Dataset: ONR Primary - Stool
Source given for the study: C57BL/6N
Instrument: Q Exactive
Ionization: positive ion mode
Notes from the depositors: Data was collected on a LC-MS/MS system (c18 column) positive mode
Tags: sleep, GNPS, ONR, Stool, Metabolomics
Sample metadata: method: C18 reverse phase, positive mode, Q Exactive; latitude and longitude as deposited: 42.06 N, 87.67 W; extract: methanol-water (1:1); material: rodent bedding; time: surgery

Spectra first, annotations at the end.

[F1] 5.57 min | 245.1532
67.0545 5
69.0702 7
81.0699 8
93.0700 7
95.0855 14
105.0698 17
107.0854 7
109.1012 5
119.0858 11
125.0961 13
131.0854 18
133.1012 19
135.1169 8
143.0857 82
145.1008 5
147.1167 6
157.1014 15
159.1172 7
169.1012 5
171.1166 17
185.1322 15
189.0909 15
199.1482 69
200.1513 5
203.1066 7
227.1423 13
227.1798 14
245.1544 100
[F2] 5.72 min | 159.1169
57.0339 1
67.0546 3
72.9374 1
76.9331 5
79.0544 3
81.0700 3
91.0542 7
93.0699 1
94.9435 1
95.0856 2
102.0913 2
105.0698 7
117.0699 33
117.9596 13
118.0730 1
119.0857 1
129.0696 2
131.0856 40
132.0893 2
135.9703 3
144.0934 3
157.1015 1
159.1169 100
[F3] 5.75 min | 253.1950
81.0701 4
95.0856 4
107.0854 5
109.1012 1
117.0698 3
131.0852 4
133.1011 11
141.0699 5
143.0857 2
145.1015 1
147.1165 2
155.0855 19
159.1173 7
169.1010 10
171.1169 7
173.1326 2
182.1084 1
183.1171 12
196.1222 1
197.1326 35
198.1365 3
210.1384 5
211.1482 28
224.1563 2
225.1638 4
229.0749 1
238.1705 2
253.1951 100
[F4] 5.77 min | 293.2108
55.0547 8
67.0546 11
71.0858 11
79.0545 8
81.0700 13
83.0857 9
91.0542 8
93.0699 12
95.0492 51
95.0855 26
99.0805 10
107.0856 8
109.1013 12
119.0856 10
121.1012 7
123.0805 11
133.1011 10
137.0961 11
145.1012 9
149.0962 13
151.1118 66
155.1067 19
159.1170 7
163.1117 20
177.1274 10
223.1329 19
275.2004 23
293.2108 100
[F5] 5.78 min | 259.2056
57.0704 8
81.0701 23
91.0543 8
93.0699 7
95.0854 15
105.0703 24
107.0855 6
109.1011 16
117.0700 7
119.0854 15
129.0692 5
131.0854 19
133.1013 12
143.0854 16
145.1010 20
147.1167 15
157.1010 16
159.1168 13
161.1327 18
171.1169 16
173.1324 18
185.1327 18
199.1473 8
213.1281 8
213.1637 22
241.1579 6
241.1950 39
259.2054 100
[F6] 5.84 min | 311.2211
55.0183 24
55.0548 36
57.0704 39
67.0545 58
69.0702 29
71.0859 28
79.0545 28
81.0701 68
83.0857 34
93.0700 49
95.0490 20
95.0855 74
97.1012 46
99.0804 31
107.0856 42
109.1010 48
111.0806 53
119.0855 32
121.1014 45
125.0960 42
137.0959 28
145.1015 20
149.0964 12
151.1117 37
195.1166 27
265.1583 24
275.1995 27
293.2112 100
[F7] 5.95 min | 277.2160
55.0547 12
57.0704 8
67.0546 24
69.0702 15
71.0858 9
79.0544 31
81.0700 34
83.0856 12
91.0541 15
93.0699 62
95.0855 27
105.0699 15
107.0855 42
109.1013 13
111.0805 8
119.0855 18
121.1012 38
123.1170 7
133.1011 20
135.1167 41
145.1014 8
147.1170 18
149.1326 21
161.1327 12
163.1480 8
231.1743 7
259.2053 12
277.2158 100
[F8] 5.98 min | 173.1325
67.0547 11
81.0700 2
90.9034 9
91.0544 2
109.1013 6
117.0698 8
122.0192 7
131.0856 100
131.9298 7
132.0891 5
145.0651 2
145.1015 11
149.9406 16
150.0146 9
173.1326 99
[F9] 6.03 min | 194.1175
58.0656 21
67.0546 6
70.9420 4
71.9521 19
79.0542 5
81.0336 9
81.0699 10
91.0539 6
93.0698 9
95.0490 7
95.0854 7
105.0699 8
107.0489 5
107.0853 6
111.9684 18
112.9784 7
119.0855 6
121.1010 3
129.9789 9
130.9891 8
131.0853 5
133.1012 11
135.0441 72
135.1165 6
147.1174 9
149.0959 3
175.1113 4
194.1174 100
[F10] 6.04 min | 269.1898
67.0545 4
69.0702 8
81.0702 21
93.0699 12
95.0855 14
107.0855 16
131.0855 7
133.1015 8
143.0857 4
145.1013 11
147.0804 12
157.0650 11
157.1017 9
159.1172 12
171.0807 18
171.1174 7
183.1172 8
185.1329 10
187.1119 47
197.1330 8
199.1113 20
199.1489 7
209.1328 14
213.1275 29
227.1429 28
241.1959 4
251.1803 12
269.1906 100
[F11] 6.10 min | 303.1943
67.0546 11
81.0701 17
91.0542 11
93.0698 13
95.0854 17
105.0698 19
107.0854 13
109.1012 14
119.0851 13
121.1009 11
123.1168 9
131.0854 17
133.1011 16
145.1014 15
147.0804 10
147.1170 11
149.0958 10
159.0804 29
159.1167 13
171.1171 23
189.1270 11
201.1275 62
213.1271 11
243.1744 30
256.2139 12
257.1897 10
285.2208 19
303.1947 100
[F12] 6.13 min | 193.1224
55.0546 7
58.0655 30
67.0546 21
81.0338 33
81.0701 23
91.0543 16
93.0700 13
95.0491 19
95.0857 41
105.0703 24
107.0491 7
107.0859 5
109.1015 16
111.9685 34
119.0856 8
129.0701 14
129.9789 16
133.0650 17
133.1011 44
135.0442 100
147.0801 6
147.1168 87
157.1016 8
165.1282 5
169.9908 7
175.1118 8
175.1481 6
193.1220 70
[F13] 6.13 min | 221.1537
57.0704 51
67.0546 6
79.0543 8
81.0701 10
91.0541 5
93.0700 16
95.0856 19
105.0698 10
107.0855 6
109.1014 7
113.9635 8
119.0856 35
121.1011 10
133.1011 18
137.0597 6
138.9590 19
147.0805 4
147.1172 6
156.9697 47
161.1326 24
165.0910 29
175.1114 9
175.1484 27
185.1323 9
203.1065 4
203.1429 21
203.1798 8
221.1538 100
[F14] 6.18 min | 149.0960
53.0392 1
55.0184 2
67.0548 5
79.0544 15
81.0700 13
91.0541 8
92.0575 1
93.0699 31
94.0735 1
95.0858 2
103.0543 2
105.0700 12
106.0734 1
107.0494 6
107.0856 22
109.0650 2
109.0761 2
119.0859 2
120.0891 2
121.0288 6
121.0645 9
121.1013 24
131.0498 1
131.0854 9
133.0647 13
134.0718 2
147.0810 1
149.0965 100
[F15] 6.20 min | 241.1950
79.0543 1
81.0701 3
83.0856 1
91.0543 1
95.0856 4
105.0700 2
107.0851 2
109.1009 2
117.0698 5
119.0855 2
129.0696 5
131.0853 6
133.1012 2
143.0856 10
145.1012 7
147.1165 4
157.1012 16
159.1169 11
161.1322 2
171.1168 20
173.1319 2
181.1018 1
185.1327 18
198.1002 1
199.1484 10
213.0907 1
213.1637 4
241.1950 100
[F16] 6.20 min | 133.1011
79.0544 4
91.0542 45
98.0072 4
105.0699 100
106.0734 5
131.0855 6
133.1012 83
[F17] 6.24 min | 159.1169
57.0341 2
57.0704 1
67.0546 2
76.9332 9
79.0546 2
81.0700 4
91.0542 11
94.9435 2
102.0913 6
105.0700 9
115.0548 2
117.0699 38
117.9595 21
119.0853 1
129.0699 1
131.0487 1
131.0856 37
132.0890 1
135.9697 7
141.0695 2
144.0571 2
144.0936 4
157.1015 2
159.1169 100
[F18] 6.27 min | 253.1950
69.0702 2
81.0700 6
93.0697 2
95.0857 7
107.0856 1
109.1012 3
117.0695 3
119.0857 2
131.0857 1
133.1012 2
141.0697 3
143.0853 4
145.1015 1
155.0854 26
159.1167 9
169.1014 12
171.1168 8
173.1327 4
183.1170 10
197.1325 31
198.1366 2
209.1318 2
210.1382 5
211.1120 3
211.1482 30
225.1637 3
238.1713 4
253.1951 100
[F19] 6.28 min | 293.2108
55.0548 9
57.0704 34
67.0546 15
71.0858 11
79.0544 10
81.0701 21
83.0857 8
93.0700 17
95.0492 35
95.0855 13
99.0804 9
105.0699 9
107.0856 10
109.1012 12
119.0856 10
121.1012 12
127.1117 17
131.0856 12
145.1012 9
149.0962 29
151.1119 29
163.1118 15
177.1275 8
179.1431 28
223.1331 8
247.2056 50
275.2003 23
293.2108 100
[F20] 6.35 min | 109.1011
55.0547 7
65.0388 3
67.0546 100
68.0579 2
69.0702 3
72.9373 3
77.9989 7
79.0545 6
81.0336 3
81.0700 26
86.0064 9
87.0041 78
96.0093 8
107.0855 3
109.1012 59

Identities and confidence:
F1 (245.1532): The ion is C16H21O2+.
Assigned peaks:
245.1544: C16H21O2+ (precursor)
227.1423: C16H19O+ (loss of H2O)
203.1066: C13H15O2+ (loss of C3H6)
199.1482: C15H19+ (loss of CH2O2)
189.0909: C12H13O2+ (loss of C4H8)
185.1322: C14H17+ (loss of C2H4O2)
171.1166: C13H15+ (loss of C3H6O2)
169.1012: C13H13+ (loss of C3H8O2)
159.1172: C12H15+ (loss of C4H6O2)
157.1014: C12H13+ (loss of C4H8O2)
147.1167: C11H15+ (loss of C5H6O2)
145.1008: C11H13+ (loss of C5H8O2)
143.0857: C11H11+ (loss of C5H10O2)
135.1169: C10H15+ (loss of C6H6O2)
133.1012: C10H13+ (loss of C6H8O2)
131.0854: C10H11+ (loss of C6H10O2)
125.0961: C8H13O+ (loss of C8H8O)
119.0858: C9H11+ (loss of C7H10O2)
109.1012: C8H13+ (loss of C8H8O2)
107.0854: C8H11+ (loss of C8H10O2)
105.0698: C8H9+ (loss of C8H12O2)
95.0855: C7H11+ (loss of C9H10O2)
93.0700: C7H9+ (loss of C9H12O2)
81.0699: C6H9+ (loss of C10H12O2)
69.0702: C5H9+ (loss of C11H12O2)
67.0545: C5H7+ (loss of C11H14O2)
F2 (159.1169): The ion is C12H15+.
Assigned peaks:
159.1169: C12H15+ (precursor)
131.0856: C10H11+ (loss of C2H4)
129.0696: C10H9+ (loss of C2H6)
117.0699: C9H9+ (loss of C3H6)
105.0698: C8H9+ (loss of C4H6)
95.0856: C7H11+ (loss of C5H4)
91.0542: C7H7+ (loss of C5H8)
81.0700: C6H9+ (loss of C6H6)
79.0544: C6H7+ (loss of C6H8)
67.0546: C5H7+ (loss of C7H8)
F3 (253.1950): The ion is C19H25+.
Assigned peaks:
253.1951: C19H25+ (precursor)
225.1638: C17H21+ (loss of C2H4)
211.1482: C16H19+ (loss of C3H6)
197.1326: C15H17+ (loss of C4H8)
183.1171: C14H15+ (loss of C5H10)
173.1326: C13H17+ (loss of C6H8)
171.1169: C13H15+ (loss of C6H10)
169.1010: C13H13+ (loss of C6H12)
159.1173: C12H15+ (loss of C7H10)
155.0855: C12H11+ (loss of C7H14)
147.1165: C11H15+ (loss of C8H10)
145.1015: C11H13+ (loss of C8H12)
143.0857: C11H11+ (loss of C8H14)
141.0699: C11H9+ (loss of C8H16)
133.1011: C10H13+ (loss of C9H12)
131.0852: C10H11+ (loss of C9H14)
117.0698: C9H9+ (loss of C10H16)
107.0854: C8H11+ (loss of C11H14)
95.0856: C7H11+ (loss of C12H14)
81.0701: C6H9+ (loss of C13H16)
F4 (293.2108): The ion is C18H29O3+. Estimated probability 1.00.
Assigned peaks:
293.2108: C18H29O3+ (precursor)
275.2004: C18H27O2+ (loss of H2O)
223.1329: C13H19O3+ (loss of C5H10)
177.1274: C12H17O+ (loss of C6H12O2)
163.1117: C11H15O+ (loss of C7H14O2)
159.1170: C12H15+ (loss of C6H14O3)
155.1067: C9H15O2+ (loss of C9H14O)
151.1118: C10H15O+ (loss of C8H14O2)
149.0962: C10H13O+ (loss of C8H16O2)
145.1012: C11H13+ (loss of C7H16O3)
137.0961: C9H13O+ (loss of C9H16O2)
133.1011: C10H13+ (loss of C8H16O3)
123.0805: C8H11O+ (loss of C10H18O2)
121.1012: C9H13+ (loss of C9H16O3)
119.0856: C9H11+ (loss of C9H18O3)
109.1013: C8H13+ (loss of C10H16O3)
107.0856: C8H11+ (loss of C10H18O3)
99.0805: C6H11O+ (loss of C12H18O2)
95.0855: C7H11+ (loss of C11H18O3)
95.0492: C6H7O+ (loss of C12H22O2)
93.0699: C7H9+
91.0542: C7H7+
83.0857: C6H11+
81.0700: C6H9+
79.0545: C6H7+
71.0858: C5H11+
67.0546: C5H7+
55.0547: C4H7+
F5 (259.2056): The ion is C18H27O+. Class: Fatty Acyls. Estimated probability 1.00.
Assigned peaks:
259.2054: C18H27O+ (precursor)
241.1950: C18H25+ (loss of H2O)
213.1637: C16H21+ (loss of C2H6O)
199.1473: C15H19+ (loss of C3H8O)
185.1327: C14H17+ (loss of C4H10O)
173.1324: C13H17+ (loss of C5H10O)
171.1169: C13H15+ (loss of C5H12O)
161.1327: C12H17+ (loss of C6H10O)
159.1168: C12H15+ (loss of C6H12O)
157.1010: C12H13+ (loss of C6H14O)
147.1167: C11H15+ (loss of C7H12O)
145.1010: C11H13+ (loss of C7H14O)
143.0854: C11H11+ (loss of C7H16O)
133.1013: C10H13+ (loss of C8H14O)
131.0854: C10H11+ (loss of C8H16O)
129.0692: C10H9+ (loss of C8H18O)
119.0854: C9H11+ (loss of C9H16O)
117.0700: C9H9+ (loss of C9H18O)
109.1011: C8H13+ (loss of C10H14O)
107.0855: C8H11+ (loss of C10H16O)
105.0703: C8H9+ (loss of C10H18O)
95.0854: C7H11+ (loss of C11H16O)
93.0699: C7H9+ (loss of C11H18O)
91.0543: C7H7+ (loss of C11H20O)
81.0701: C6H9+ (loss of C12H18O)
57.0704: C4H9+
F6 (311.2211): The ion is C18H31O4+.
Assigned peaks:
293.2112: C18H29O3+ (loss of H2O)
195.1166: C15H15+ (loss of C3H16O4)
151.1117: C10H15O+ (loss of C8H16O3)
149.0964: C10H13O+ (loss of C8H18O3)
145.1015: C11H13+ (loss of C7H18O4)
137.0959: C9H13O+ (loss of C9H18O3)
125.0960: C8H13O+ (loss of C10H18O3)
121.1014: C9H13+ (loss of C9H18O4)
119.0855: C9H11+ (loss of C9H20O4)
111.0806: C7H11O+
109.1010: C8H13+
107.0856: C8H11+
99.0804: C6H11O+
97.1012: C7H13+
95.0855: C7H11+
95.0490: C6H7O+
93.0700: C7H9+
83.0857: C6H11+
81.0701: C6H9+
79.0545: C6H7+
71.0859: C5H11+
69.0702: C5H9+
67.0545: C5H7+
57.0704: C4H9+
55.0548: C4H7+
55.0183: C3H3O+
F7 (277.2160): The ion is C18H29O2+.
Assigned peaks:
277.2158: C18H29O2+ (precursor)
259.2053: C18H27O+ (loss of H2O)
231.1743: C16H23O+ (loss of C2H6O)
163.1480: C12H19+ (loss of C6H10O2)
161.1327: C12H17+ (loss of C6H12O2)
149.1326: C11H17+ (loss of C7H12O2)
147.1170: C11H15+ (loss of C7H14O2)
145.1014: C11H13+ (loss of C7H16O2)
135.1167: C10H15+ (loss of C8H14O2)
133.1011: C10H13+ (loss of C8H16O2)
123.1170: C9H15+ (loss of C9H14O2)
121.1012: C9H13+ (loss of C9H16O2)
119.0855: C9H11+ (loss of C9H18O2)
111.0805: C7H11O+ (loss of C11H18O)
109.1013: C8H13+ (loss of C10H16O2)
107.0855: C8H11+ (loss of C10H18O2)
105.0699: C8H9+ (loss of C10H20O2)
95.0855: C7H11+ (loss of C11H18O2)
93.0699: C7H9+ (loss of C11H20O2)
91.0541: C7H7+ (loss of C11H22O2)
83.0856: C6H11+ (loss of C12H18O2)
81.0700: C6H9+ (loss of C12H20O2)
79.0544: C6H7+ (loss of C12H22O2)
71.0858: C5H11+
69.0702: C5H9+
67.0546: C5H7+
57.0704: C4H9+
55.0547: C4H7+
F8 (173.1325): The ion is C13H17+.
Chance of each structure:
1,4,4-trimethyl-2,3-dihydronaphthalen-1-ol, CC1(C)CCC(C)(O)c2ccccc21 as [M+H-H2O]+, p=0.09
1,1,6-Trimethyl-1,2-dihydronaphthalene, Cc1ccc2c(c1)C=CCC2(C)C as [M+H]+, p=0.06
2-(5,6,7,8-tetrahydronaphthalen-2-yl)propan-2-ol, CC(C)(O)c1ccc2c(c1)CCCC2 as [M+H-H2O]+, p=0.05
something else, p=0.80
Assigned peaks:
173.1326: C13H17+ (precursor)
145.1015: C11H13+ (loss of C2H4)
131.0856: C10H11+ (loss of C3H6)
117.0698: C9H9+ (loss of C4H8)
109.1013: C8H13+ (loss of C5H4)
67.0547: C5H7+ (loss of C8H10)
F9 (194.1175): The ion is C11H16NO2+. Estimated probability 0.99.
Chance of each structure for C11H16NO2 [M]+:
(4-carboxyphenyl)methyl-trimethylazanium, C[N+](C)(C)Cc1ccc(C(=O)O)cc1, p=0.18
(3-carboxyphenyl)methyl-trimethylazanium, C[N+](C)(C)Cc1cccc(C(=O)O)c1, p=0.04
something else, p=0.78
Assigned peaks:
194.1174: C11H16NO2+ (precursor)
135.1165: C10H15+ (loss of CHNO2)
135.0441: C8H7O2+ (loss of C3H9N)
133.1012: C10H13+ (loss of CH3NO2)
131.0853: C10H11+ (loss of CH5NO2)
119.0855: C9H11+ (loss of C2H5NO2)
107.0853: C8H11+ (loss of C3H5NO2)
107.0489: C7H7O+ (loss of C4H9NO)
105.0699: C8H9+ (loss of C3H7NO2)
95.0854: C7H11+ (loss of C4H5NO2)
95.0490: C6H7O+ (loss of C5H9NO)
93.0698: C7H9+ (loss of C4H7NO2)
91.0539: C7H7+ (loss of C4H9NO2)
81.0699: C6H9+ (loss of C5H7NO2)
81.0336: C5H5O+ (loss of C6H11NO)
79.0542: C6H7+ (loss of C5H9NO2)
67.0546: C5H7+ (loss of C6H9NO2)
58.0656: C3H8N+ (loss of C8H8O2)
F10 (269.1898): The ion is C19H25O+.
Assigned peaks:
269.1906: C19H25O+ (precursor)
251.1803: C19H23+ (loss of H2O)
241.1959: C18H25+ (loss of CO)
227.1429: C16H19O+ (loss of C3H6)
213.1275: C15H17O+ (loss of C4H8)
209.1328: C16H17+ (loss of C3H8O)
199.1489: C15H19+ (loss of C4H6O)
199.1113: C14H15O+ (loss of C5H10)
197.1330: C15H17+ (loss of C4H8O)
187.1119: C13H15O+ (loss of C6H10)
185.1329: C14H17+ (loss of C5H8O)
183.1172: C14H15+ (loss of C5H10O)
171.1174: C13H15+ (loss of C6H10O)
171.0807: C12H11O+ (loss of C7H14)
159.1172: C12H15+ (loss of C7H10O)
157.1017: C12H13+ (loss of C7H12O)
157.0650: C11H9O+ (loss of C8H16)
147.0804: C10H11O+ (loss of C9H14)
145.1013: C11H13+ (loss of C8H12O)
143.0857: C11H11+ (loss of C8H14O)
133.1015: C10H13+ (loss of C9H12O)
131.0855: C10H11+ (loss of C9H14O)
107.0855: C8H11+ (loss of C11H14O)
95.0855: C7H11+ (loss of C12H14O)
93.0699: C7H9+ (loss of C12H16O)
81.0702: C6H9+ (loss of C13H16O)
69.0702: C5H9+
67.0545: C5H7+
F11 (303.1943): The ion is C19H27O3+.
Assigned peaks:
303.1947: C19H27O3+ (precursor)
257.1897: C18H25O+ (loss of CH2O2)
243.1744: C17H23O+ (loss of C2H4O2)
213.1271: C15H17O+ (loss of C4H10O2)
201.1275: C14H17O+ (loss of C5H10O2)
189.1270: C13H17O+ (loss of C6H10O2)
171.1171: C13H15+ (loss of C6H12O3)
159.1167: C12H15+ (loss of C7H12O3)
159.0804: C11H11O+ (loss of C8H16O2)
149.0958: C10H13O+ (loss of C9H14O2)
147.1170: C11H15+ (loss of C8H12O3)
147.0804: C10H11O+ (loss of C9H16O2)
145.1014: C11H13+ (loss of C8H14O3)
133.1011: C10H13+ (loss of C9H14O3)
131.0854: C10H11+ (loss of C9H16O3)
123.1168: C9H15+ (loss of C10H12O3)
121.1009: C9H13+ (loss of C10H14O3)
119.0851: C9H11+ (loss of C10H16O3)
109.1012: C8H13+ (loss of C11H14O3)
107.0854: C8H11+ (loss of C11H16O3)
105.0698: C8H9+ (loss of C11H18O3)
95.0854: C7H11+
93.0698: C7H9+
91.0542: C7H7+
81.0701: C6H9+
67.0546: C5H7+
F12 (193.1224): The ion is C12H17O2+. Estimated probability 1.00.
Assigned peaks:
193.1220: C12H17O2+ (precursor)
175.1118: C12H15O+ (loss of H2O)
165.1282: C11H17O+ (loss of CO)
157.1016: C12H13+ (loss of 2 H2O)
147.1168: C11H15+ (loss of CH2O2)
147.0801: C10H11O+ (loss of C2H6O)
135.0442: C8H7O2+ (loss of C4H10)
133.1011: C10H13+ (loss of C2H4O2)
133.0650: C9H9O+ (loss of C3H8O)
129.0701: C10H9+ (loss of C2H8O2)
119.0856: C9H11+ (loss of C3H6O2)
109.1015: C8H13+ (loss of C4H4O2)
107.0859: C8H11+ (loss of C4H6O2)
107.0491: C7H7O+ (loss of C5H10O)
105.0703: C8H9+ (loss of C4H8O2)
95.0857: C7H11+ (loss of C5H6O2)
95.0491: C6H7O+ (loss of C6H10O)
93.0700: C7H9+ (loss of C5H8O2)
91.0543: C7H7+ (loss of C5H10O2)
81.0701: C6H9+ (loss of C6H8O2)
81.0338: C5H5O+ (loss of C7H12O)
67.0546: C5H7+ (loss of C7H10O2)
55.0546: C4H7+ (loss of C8H10O2)
F13 (221.1537): The ion is C14H21O2+.
Assigned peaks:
221.1538: C14H21O2+ (precursor)
203.1429: C14H19O+ (loss of H2O)
185.1323: C14H17+ (loss of 2 H2O)
175.1484: C13H19+ (loss of CH2O2)
175.1114: C12H15O+ (loss of C2H6O)
165.0910: C10H13O2+ (loss of C4H8)
161.1326: C12H17+ (loss of C2H4O2)
147.1172: C11H15+ (loss of C3H6O2)
147.0805: C10H11O+ (loss of C4H10O)
137.0597: C8H9O2+ (loss of C6H12)
133.1011: C10H13+ (loss of C4H8O2)
121.1011: C9H13+ (loss of C5H8O2)
119.0856: C9H11+ (loss of C5H10O2)
109.1014: C8H13+ (loss of C6H8O2)
107.0855: C8H11+ (loss of C6H10O2)
105.0698: C8H9+ (loss of C6H12O2)
95.0856: C7H11+ (loss of C7H10O2)
93.0700: C7H9+ (loss of C7H12O2)
91.0541: C7H7+ (loss of C7H14O2)
81.0701: C6H9+ (loss of C8H12O2)
79.0543: C6H7+ (loss of C8H14O2)
67.0546: C5H7+ (loss of C9H14O2)
57.0704: C4H9+ (loss of C10H12O2)
F14 (149.0960): The ion is C10H13O+. Estimated probability 1.00.
Assigned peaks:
149.0965: C10H13O+ (precursor)
133.0647: C9H9O+ (loss of CH4)
131.0854: C10H11+ (loss of H2O)
121.1013: C9H13+ (loss of CO)
121.0645: C8H9O+ (loss of C2H4)
119.0859: C9H11+ (loss of CH2O)
109.0650: C7H9O+ (loss of C3H4)
107.0856: C8H11+ (loss of C2H2O)
107.0494: C7H7O+ (loss of C3H6)
105.0700: C8H9+ (loss of C2H4O)
103.0543: C8H7+ (loss of C2H6O)
95.0858: C7H11+ (loss of C3H2O)
93.0699: C7H9+ (loss of C3H4O)
91.0541: C7H7+ (loss of C3H6O)
81.0700: C6H9+ (loss of C4H4O)
79.0544: C6H7+ (loss of C4H6O)
67.0548: C5H7+ (loss of C5H6O)
55.0184: C3H3O+ (loss of C7H10)
53.0392: C4H5+ (loss of C6H8O)
F15 (241.1950): The ion is C18H25+.
Assigned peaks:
241.1950: C18H25+ (precursor)
213.1637: C16H21+ (loss of C2H4)
199.1484: C15H19+ (loss of C3H6)
185.1327: C14H17+ (loss of C4H8)
173.1319: C13H17+ (loss of C5H8)
171.1168: C13H15+ (loss of C5H10)
161.1322: C12H17+ (loss of C6H8)
159.1169: C12H15+ (loss of C6H10)
157.1012: C12H13+ (loss of C6H12)
147.1165: C11H15+ (loss of C7H10)
145.1012: C11H13+ (loss of C7H12)
143.0856: C11H11+ (loss of C7H14)
133.1012: C10H13+ (loss of C8H12)
131.0853: C10H11+ (loss of C8H14)
129.0696: C10H9+ (loss of C8H16)
119.0855: C9H11+ (loss of C9H14)
117.0698: C9H9+ (loss of C9H16)
109.1009: C8H13+ (loss of C10H12)
107.0851: C8H11+ (loss of C10H14)
105.0700: C8H9+ (loss of C10H16)
95.0856: C7H11+ (loss of C11H14)
91.0543: C7H7+ (loss of C11H18)
83.0856: C6H11+ (loss of C12H14)
81.0701: C6H9+ (loss of C12H16)
79.0543: C6H7+ (loss of C12H18)
F16 (133.1011): The ion is C10H13+.
Assigned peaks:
133.1012: C10H13+ (precursor)
105.0699: C8H9+ (loss of C2H4)
91.0542: C7H7+ (loss of C3H6)
79.0544: C6H7+ (loss of C4H6)
F17 (159.1169): The ion is C12H15+.
Assigned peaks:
159.1169: C12H15+ (precursor)
144.0936: C11H12+•
131.0856: C10H11+ (loss of C2H4)
117.0699: C9H9+ (loss of C3H6)
115.0548: C9H7+ (loss of C3H8)
105.0700: C8H9+ (loss of C4H6)
91.0542: C7H7+ (loss of C5H8)
81.0700: C6H9+ (loss of C6H6)
79.0546: C6H7+ (loss of C6H8)
67.0546: C5H7+ (loss of C7H8)
F18 (253.1950): The ion is C19H25+.
Assigned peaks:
253.1951: C19H25+ (precursor)
238.1713: C18H22+•
225.1637: C17H21+ (loss of C2H4)
211.1482: C16H19+ (loss of C3H6)
209.1318: C16H17+ (loss of C3H8)
197.1325: C15H17+ (loss of C4H8)
183.1170: C14H15+ (loss of C5H10)
173.1327: C13H17+ (loss of C6H8)
171.1168: C13H15+ (loss of C6H10)
169.1014: C13H13+ (loss of C6H12)
159.1167: C12H15+ (loss of C7H10)
155.0854: C12H11+ (loss of C7H14)
145.1015: C11H13+ (loss of C8H12)
143.0853: C11H11+ (loss of C8H14)
141.0697: C11H9+ (loss of C8H16)
133.1012: C10H13+ (loss of C9H12)
131.0857: C10H11+ (loss of C9H14)
119.0857: C9H11+ (loss of C10H14)
117.0695: C9H9+ (loss of C10H16)
109.1012: C8H13+ (loss of C11H12)
107.0856: C8H11+ (loss of C11H14)
95.0857: C7H11+ (loss of C12H14)
93.0697: C7H9+ (loss of C12H16)
81.0700: C6H9+ (loss of C13H16)
69.0702: C5H9+ (loss of C14H16)
F19 (293.2108): The ion is C18H29O3+.
Assigned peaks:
293.2108: C18H29O3+ (precursor)
275.2003: C18H27O2+ (loss of H2O)
247.2056: C17H27O+ (loss of CH2O2)
223.1331: C13H19O3+ (loss of C5H10)
179.1431: C12H19O+ (loss of C6H10O2)
177.1275: C12H17O+ (loss of C6H12O2)
163.1118: C11H15O+ (loss of C7H14O2)
151.1119: C10H15O+ (loss of C8H14O2)
149.0962: C10H13O+ (loss of C8H16O2)
145.1012: C11H13+ (loss of C7H16O3)
131.0856: C10H11+ (loss of C8H18O3)
127.1117: C8H15O+ (loss of C10H14O2)
121.1012: C9H13+ (loss of C9H16O3)
119.0856: C9H11+ (loss of C9H18O3)
109.1012: C8H13+ (loss of C10H16O3)
107.0856: C8H11+ (loss of C10H18O3)
105.0699: C8H9+ (loss of C10H20O3)
99.0804: C6H11O+ (loss of C12H18O2)
95.0855: C7H11+ (loss of C11H18O3)
95.0492: C6H7O+ (loss of C12H22O2)
93.0700: C7H9+
83.0857: C6H11+
81.0701: C6H9+
79.0544: C6H7+
71.0858: C5H11+
67.0546: C5H7+
57.0704: C4H9+
55.0548: C4H7+
F20 (109.1011): The ion is C8H13+. Estimated probability 1.00.
Assigned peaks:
109.1012: C8H13+ (precursor)
81.0700: C6H9+ (loss of C2H4)
79.0545: C6H7+ (loss of C2H6)
67.0546: C5H7+ (loss of C3H6)
55.0547: C4H7+ (loss of C4H6)
